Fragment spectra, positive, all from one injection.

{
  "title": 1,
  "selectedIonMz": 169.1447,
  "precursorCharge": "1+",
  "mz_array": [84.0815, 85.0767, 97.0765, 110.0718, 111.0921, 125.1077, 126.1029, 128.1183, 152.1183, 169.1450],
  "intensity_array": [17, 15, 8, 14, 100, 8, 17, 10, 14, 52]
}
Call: The ion is C8H17N4+. Confidence 0.99. tR 10.6 min.
Peak formulas, by exact mass: 84.0815 = C5H10N+ (C3H7N3 lost); 85.0767 = C4H9N2+ (C4H8N2 lost); 97.0765 = C5H9N2+ (C3H8N2 lost); 110.0718 = C5H8N3+ (C3H9N lost); 111.0921 = C6H11N2+ (C2H6N2 lost); 125.1077 = C7H13N2+ (CH4N2 lost); 126.1029 = C6H12N3+ (C2H5N lost); 128.1183 = C6H14N3+ (C2H3N lost); 152.1183 = C8H14N3+ (NH3 lost); 169.1450 = C8H17N4+ precursor

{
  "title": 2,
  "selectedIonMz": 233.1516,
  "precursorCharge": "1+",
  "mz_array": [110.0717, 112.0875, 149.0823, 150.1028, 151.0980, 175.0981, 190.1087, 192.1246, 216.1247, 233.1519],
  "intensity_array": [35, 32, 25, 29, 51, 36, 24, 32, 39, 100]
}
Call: The ion is C11H17N6+. Another ion of the same compound would help confirm this. Confidence 0.98. tR 10.9 min.
Peak formulas, by exact mass: 110.0717 = C5H8N3+; 112.0875 = C5H10N3+; 149.0823 = C7H9N4+ (C4H8N2 lost); 150.1028 = C8H12N3+ (C3H5N3 lost); 151.0980 = C7H11N4+ (C4H6N2 lost); 175.0981 = C9H11N4+ (C2H6N2 lost); 190.1087 = C9H12N5+ (C2H5N lost); 192.1246 = C9H14N5+ (C2H3N lost); 216.1247 = C11H14N5+ (NH3 lost); 233.1519 = C11H17N6+ precursor

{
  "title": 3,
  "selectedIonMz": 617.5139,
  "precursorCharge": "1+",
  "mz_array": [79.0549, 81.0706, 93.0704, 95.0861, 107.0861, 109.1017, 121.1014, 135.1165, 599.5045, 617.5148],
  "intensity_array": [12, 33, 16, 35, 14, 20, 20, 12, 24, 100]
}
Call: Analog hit: DG 36:6 | [M+H]+ | delta +4.0313 | +H4. Likely C39H68O5, observed as [M+H]+. The link is tentative. tR 11.0 min.
Peak formulas, by exact mass: 79.0549 = C6H7+; 81.0706 = C6H9+; 93.0704 = C7H9+; 95.0861 = C7H11+; 107.0861 = C8H11+; 109.1017 = C8H13+; 121.1014 = C9H13+; 135.1165 = C10H15+; 617.5148 = C39H69O5+ precursor

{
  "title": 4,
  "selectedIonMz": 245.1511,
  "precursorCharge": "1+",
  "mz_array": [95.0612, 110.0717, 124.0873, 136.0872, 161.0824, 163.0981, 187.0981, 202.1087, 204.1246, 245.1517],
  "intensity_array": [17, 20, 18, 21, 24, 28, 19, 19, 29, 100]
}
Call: The ion is C12H17N6+. Another ion of the same compound would help confirm this. Confidence 0.98. tR 11.1 min.
Peak formulas, by exact mass: 95.0612 = C5H7N2+; 110.0717 = C5H8N3+; 124.0873 = C6H10N3+; 136.0872 = C7H10N3+; 161.0824 = C8H9N4+ (C4H8N2 lost); 163.0981 = C8H11N4+ (C4H6N2 lost); 187.0981 = C10H11N4+ (C2H6N2 lost); 204.1246 = C10H14N5+ (C2H3N lost); 245.1517 = C12H17N6+ precursor

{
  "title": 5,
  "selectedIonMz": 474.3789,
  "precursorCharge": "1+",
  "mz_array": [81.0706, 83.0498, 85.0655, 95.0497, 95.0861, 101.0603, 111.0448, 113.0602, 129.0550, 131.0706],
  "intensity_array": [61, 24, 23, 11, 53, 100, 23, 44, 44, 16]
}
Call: Level 4: C26H52NO6+. tR 10.9 min.
Peak formulas, by exact mass: 81.0706 = C6H9+; 83.0498 = C5H7O+; 85.0655 = C5H9O+; 95.0497 = C6H7O+; 95.0861 = C7H11+; 101.0603 = C5H9O2+; 111.0448 = C6H7O2+; 113.0602 = C6H9O2+; 129.0550 = C6H9O3+; 131.0706 = C6H11O3+

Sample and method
MS platform: Q Exactive
Run type: blank
Method: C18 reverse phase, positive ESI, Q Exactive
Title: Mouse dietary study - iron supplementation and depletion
Keywords: Dietary study, iron, metals
